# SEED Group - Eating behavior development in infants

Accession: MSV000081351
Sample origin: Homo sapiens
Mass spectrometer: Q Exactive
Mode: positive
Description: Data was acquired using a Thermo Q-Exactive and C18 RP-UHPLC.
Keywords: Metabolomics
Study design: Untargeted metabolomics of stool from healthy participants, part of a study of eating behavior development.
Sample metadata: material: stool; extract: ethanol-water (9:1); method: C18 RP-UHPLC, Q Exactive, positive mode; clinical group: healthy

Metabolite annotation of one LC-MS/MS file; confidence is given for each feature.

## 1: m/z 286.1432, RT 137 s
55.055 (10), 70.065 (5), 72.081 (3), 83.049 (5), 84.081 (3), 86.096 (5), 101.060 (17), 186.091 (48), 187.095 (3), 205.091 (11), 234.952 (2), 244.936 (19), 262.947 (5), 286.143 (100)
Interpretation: Composition C17H20NO3+; not identified further. Estimated probability 1.00.
Peak formulas, by exact mass: 55.055 C4H7+; 70.065 C4H8N+; 72.081 C4H10N+; 83.049 C5H7O+; 84.081 C5H10N+; 86.096 C5H12N+; 101.060 C5H9O2+; 186.091 C12H12NO+; 286.143 C17H20NO3+ precursor

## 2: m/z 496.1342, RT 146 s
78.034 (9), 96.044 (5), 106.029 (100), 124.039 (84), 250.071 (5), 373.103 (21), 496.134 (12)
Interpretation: Likely formula C24H21N3O9 ([M+H]+, ion C24H22N3O9+). Estimated probability 0.95.
Chance of each structure for C24H21N3O9 [M+H]+: O=C(OC1C(O)C(O)C(O)C(OC(=O)c2cccnc2)C1OC(=O)c1cccnc1)c1cccnc1 (17%); O=C(OC1C(O)C(O)C(OC(=O)c2cccnc2)C(OC(=O)c2cccnc2)C1O)c1cccnc1 (17%); O=C(OCC1OC(OC(=O)c2cccnc2)C(O)C(OC(=O)c2cccnc2)C1O)c1cccnc1 (16%); not listed (50%)
Peak formulas, by exact mass: 78.034 C5H4N+; 96.044 C5H6NO+; 106.029 C6H4NO+; 124.039 C6H6NO2+; 250.071 C12H12NO5+; 373.103 C18H17N2O7+; 496.134 C24H22N3O9+ precursor

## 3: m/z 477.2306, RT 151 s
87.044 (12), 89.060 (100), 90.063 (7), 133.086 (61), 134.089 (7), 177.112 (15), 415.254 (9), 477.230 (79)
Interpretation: Composition C21H34N4NaO7+; not identified further. Another ion of the same compound would help confirm this. Estimated probability 0.95.
Peak formulas, by exact mass: 87.044 C4H7O2+; 89.060 C4H9O2+; 177.112 C8H17O4+; 477.230 C21H34N4NaO7+ precursor

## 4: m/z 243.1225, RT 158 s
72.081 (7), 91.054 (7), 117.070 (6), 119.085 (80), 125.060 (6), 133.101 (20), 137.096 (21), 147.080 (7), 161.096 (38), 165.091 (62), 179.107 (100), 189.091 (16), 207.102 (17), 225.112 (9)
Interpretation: Likely formula C12H18O5 ([M+H]+, ion C12H19O5+). Estimated probability 0.89.
Peak formulas, by exact mass: 91.054 C7H7+; 117.070 C9H9+; 119.085 C9H11+; 125.060 C7H9O2+; 137.096 C9H13O+; 147.080 C10H11O+ (loss of C2H8O4); 161.096 C11H13O+ (loss of CH6O4); 165.091 C10H13O2+ (loss of C2H6O3); 179.107 C11H15O2+ (loss of CH2O2 + H2O); 189.091 C12H13O2+ (loss of 3 H2O); 207.102 C12H15O3+ (loss of 2 H2O); 225.112 C12H17O4+ (loss of H2O)

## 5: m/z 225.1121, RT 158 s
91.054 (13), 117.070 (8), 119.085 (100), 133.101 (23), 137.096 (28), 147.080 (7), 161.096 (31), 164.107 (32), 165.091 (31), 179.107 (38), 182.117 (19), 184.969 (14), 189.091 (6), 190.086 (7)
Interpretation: Composition C12H17O4+; not identified further. Estimated probability 1.00.
Peak formulas, by exact mass: 91.054 C7H7+; 117.070 C9H9+; 119.085 C9H11+; 137.096 C9H13O+ (loss of C3H4O3); 147.080 C10H11O+ (loss of C2H6O3); 161.096 C11H13O+ (loss of CH2O2 + H2O); 165.091 C10H13O2+ (loss of C2H4O2); 179.107 C11H15O2+ (loss of CH2O2); 189.091 C12H13O2+ (loss of 2 H2O)

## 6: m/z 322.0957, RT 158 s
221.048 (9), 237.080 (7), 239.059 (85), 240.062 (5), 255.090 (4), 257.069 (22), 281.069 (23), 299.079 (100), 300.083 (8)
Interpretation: Unknown.

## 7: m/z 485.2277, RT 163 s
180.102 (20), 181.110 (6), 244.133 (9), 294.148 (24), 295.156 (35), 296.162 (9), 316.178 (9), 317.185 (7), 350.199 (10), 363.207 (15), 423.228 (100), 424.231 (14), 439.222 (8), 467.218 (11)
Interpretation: The ion is best explained as C26H33N2O7+.
Peak formulas, by exact mass: 180.102 C10H14NO2+; 244.133 C15H18NO2+; 294.148 C19H20NO2+; 295.156 C19H21NO2+•; 317.185 C18H25N2O3+; 363.207 C23H27N2O2+; 423.228 C25H31N2O4+ (loss of CH2O3); 439.222 C25H31N2O5+ (loss of CH2O2); 467.218 C26H31N2O6+ (loss of H2O)

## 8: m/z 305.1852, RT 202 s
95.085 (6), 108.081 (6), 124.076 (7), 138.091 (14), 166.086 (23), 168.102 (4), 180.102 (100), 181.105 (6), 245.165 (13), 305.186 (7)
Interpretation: Composition C17H25N2O3+; not identified further. Estimated probability 0.98.
Peak formulas, by exact mass: 95.085 C7H11+; 108.081 C7H10N+; 124.076 C7H10NO+; 138.091 C8H12NO+; 166.086 C9H12NO2+; 168.102 C9H14NO2+; 180.102 C10H14NO2+; 245.165 C15H21N2O+ (loss of C2H4O2); 305.186 C17H25N2O3+ precursor

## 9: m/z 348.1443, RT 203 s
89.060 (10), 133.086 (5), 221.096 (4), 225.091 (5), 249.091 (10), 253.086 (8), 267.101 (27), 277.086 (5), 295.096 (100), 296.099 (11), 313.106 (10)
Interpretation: Likely formula C18H18O6 ([M+NH4]+, ion C18H22NO6+). Estimated probability 0.95.
Peak formulas, by exact mass: 89.060 C4H9O2+; 221.096 C16H13O+; 225.091 C15H13O2+; 249.091 C17H13O2+ (loss of CH9NO4); 253.086 C16H13O3+ (loss of C2H9NO3); 267.101 C17H15O3+ (loss of CH7NO3); 277.086 C18H13O3+ (loss of H9NO3); 295.096 C18H15O4+ (loss of 2 H2O + NH3); 313.106 C18H17O5+ (loss of H2O + NH3)

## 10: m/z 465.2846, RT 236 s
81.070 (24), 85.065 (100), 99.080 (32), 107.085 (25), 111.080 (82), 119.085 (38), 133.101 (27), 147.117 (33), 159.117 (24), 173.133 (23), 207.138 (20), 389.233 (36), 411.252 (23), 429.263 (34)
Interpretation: Composition C26H41O7+; not identified further. Estimated probability 0.99.
Peak formulas, by exact mass: 81.070 C6H9+; 85.065 C5H9O+; 99.080 C6H11O+; 107.085 C8H11+; 111.080 C7H11O+; 119.085 C9H11+; 147.117 C11H15+; 159.117 C12H15+; 173.133 C13H17+; 207.138 C13H19O2+; 389.233 C23H33O5+ (loss of C3H8O2); 411.252 C26H35O4+ (loss of 3 H2O); 429.263 C26H37O5+ (loss of 2 H2O)

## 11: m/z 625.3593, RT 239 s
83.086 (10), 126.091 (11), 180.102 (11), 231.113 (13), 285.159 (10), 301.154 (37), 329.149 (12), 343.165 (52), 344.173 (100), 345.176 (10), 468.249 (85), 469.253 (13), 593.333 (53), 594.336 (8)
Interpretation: Likely formula C34H48N4O7 ([M+H]+, ion C34H49N4O7+). Class: Tetrapyrroles and derivatives. Estimated probability 0.97.
Peak formulas, by exact mass: 83.086 C6H11+; 126.091 C7H12NO+; 180.102 C10H14NO2+; 231.113 C13H15N2O2+; 285.159 C17H21N2O2+; 301.154 C17H21N2O3+; 329.149 C18H21N2O4+; 343.165 C19H23N2O4+; 344.173 C19H24N2O4+•; 468.249 C26H34N3O5+; 593.333 C33H45N4O6+ (loss of CH4O)

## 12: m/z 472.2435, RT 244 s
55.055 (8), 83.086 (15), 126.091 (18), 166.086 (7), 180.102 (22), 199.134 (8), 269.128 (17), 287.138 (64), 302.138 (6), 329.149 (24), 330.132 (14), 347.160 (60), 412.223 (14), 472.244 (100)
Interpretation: Likely formula C25H33N3O6 ([M+H]+, ion C25H34N3O6+). Class: Tetrapyrroles and derivatives. Estimated probability 0.91.
Peak formulas, by exact mass: 55.055 C4H7+; 83.086 C6H11+; 126.091 C7H12NO+; 166.086 C9H12NO2+; 180.102 C10H14NO2+; 199.134 C11H19O3+; 269.128 C16H17N2O2+; 287.138 C16H19N2O3+; 302.138 C17H20NO4+; 329.149 C18H21N2O4+; 347.160 C18H23N2O5+; 412.223 C23H30N3O4+ (loss of C2H4O2); 472.244 C25H34N3O6+ precursor

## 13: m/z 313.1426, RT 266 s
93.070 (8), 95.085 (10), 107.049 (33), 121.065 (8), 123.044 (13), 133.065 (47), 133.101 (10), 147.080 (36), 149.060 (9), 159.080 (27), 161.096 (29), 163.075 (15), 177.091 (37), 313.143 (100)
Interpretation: Composition C19H21O4+; not identified further. Estimated probability 0.99.
Peak formulas, by exact mass: 93.070 C7H9+; 95.085 C7H11+; 107.049 C7H7O+; 121.065 C8H9O+; 123.044 C7H7O2+; 133.065 C9H9O+; 147.080 C10H11O+; 149.060 C9H9O2+; 159.080 C11H11O+; 161.096 C11H13O+; 163.075 C10H11O2+; 177.091 C11H13O2+; 313.143 C19H21O4+ precursor

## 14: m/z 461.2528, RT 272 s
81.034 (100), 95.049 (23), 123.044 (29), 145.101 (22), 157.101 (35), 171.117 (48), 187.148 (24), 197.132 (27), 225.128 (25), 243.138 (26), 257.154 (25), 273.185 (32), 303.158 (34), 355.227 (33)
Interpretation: Likely formula C26H36O7 ([M+H]+, ion C26H37O7+). Estimated probability 0.93.
Peak formulas, by exact mass: 81.034 C5H5O+; 95.049 C6H7O+; 123.044 C7H7O2+; 145.101 C11H13+; 157.101 C12H13+; 171.117 C13H15+; 187.148 C14H19+; 197.132 C15H17+; 225.128 C16H17O+; 243.138 C16H19O2+; 257.154 C17H21O2+; 273.185 C18H25O2+; 303.158 C18H23O4+; 355.227 C23H31O3+

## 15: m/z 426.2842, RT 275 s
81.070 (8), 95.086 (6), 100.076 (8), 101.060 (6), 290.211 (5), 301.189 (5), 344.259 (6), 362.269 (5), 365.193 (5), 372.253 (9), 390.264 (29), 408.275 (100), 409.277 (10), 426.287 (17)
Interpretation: Likely formula C23H39NO6 ([M+H]+, ion C23H40NO6+). Estimated probability 0.81.
Peak formulas, by exact mass: 81.070 C6H9+; 95.086 C7H11+; 100.076 C5H10NO+; 101.060 C5H9O2+; 290.211 C18H28NO2+; 344.259 C22H34NO2+ (loss of CH6O4); 362.269 C22H36NO3+ (loss of CH2O2 + H2O); 372.253 C23H34NO3+ (loss of 3 H2O); 390.264 C23H36NO4+ (loss of 2 H2O); 408.275 C23H38NO5+ (loss of H2O); 426.287 C23H40NO6+ precursor

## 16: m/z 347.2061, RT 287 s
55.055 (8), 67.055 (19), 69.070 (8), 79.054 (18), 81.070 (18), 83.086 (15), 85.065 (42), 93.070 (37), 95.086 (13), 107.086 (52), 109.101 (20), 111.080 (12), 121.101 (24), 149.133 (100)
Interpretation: Likely formula C17H30O7 ([M+H]+, ion C17H31O7+). Estimated probability 0.76.
Peak formulas, by exact mass: 55.055 C4H7+; 67.055 C5H7+; 69.070 C5H9+; 79.054 C6H7+; 81.070 C6H9+; 83.086 C6H11+; 85.065 C5H9O+; 93.070 C7H9+; 95.086 C7H11+; 107.086 C8H11+; 109.101 C8H13+; 111.080 C7H11O+; 121.101 C9H13+; 149.133 C11H17+

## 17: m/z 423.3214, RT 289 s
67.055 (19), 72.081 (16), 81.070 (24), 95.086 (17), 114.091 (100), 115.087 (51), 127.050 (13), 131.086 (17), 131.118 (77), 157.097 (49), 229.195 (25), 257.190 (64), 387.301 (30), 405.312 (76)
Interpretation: Likely formula C24H42N2O4 ([M+H]+, ion C24H43N2O4+). Estimated probability 0.88.
Peak formulas, by exact mass: 67.055 C5H7+; 72.081 C4H10N+; 81.070 C6H9+; 95.086 C7H11+; 114.091 C6H12NO+; 115.087 C5H11N2O+; 127.050 C5H7N2O2+; 131.086 C10H11+; 131.118 C6H15N2O+; 157.097 C7H13N2O2+; 229.195 C17H25+; 387.301 C24H39N2O2+ (loss of 2 H2O); 405.312 C24H41N2O3+ (loss of H2O)

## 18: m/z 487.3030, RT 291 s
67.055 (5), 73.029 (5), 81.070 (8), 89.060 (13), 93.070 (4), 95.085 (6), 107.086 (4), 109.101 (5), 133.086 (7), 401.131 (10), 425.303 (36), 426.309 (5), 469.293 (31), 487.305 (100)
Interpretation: Likely formula C27H44O6 ([M+Na]+, ion C27H44NaO6+). Estimated probability 0.96.
Peak formulas, by exact mass: 67.055 C5H7+; 73.029 C3H5O2+; 81.070 C6H9+; 93.070 C7H9+; 95.085 C7H11+; 107.086 C8H11+; 109.101 C8H13+; 425.303 C26H42NaO3+ (loss of CH2O3); 469.293 C27H42NaO5+ (loss of H2O); 487.305 C27H44NaO6+ precursor

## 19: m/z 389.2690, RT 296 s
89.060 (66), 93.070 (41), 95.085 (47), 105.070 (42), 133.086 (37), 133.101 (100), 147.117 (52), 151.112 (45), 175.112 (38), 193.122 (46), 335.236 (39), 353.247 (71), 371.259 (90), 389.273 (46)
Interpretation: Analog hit: Deoxycholic acid | CC(CCC(=O)O)C1CCC2C3CCC4CC(O)CCC4(C)C3CC(O)C12C | [M+H-H2O]+ | delta +13.9793 | +O -H2. (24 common, 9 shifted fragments) That gives C24H37O4+. The formula is firmer than the structure.
Peak formulas, by exact mass: 93.070 C7H9+; 95.085 C7H11+; 105.070 C8H9+; 147.117 C11H15+; 175.112 C12H15O+; 193.122 C12H17O2+; 335.236 C24H31O+ (loss of 3 H2O); 353.247 C24H33O2+ (loss of 2 H2O); 371.259 C24H35O3+ (loss of H2O)

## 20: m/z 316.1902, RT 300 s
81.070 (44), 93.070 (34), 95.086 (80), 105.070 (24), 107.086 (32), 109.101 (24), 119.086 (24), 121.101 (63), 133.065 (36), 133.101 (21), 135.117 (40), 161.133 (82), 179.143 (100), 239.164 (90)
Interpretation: Ion formula probably C19H26NO3+. Estimated probability 0.80.
Peak formulas, by exact mass: 81.070 C6H9+; 93.070 C7H9+; 95.086 C7H11+; 105.070 C8H9+; 107.086 C8H11+; 109.101 C8H13+; 119.086 C9H11+; 121.101 C9H13+; 133.065 C9H9O+; 135.117 C10H15+; 161.133 C12H17+; 179.143 C12H19O+; 239.164 C14H23O3+ (loss of C5H3N)
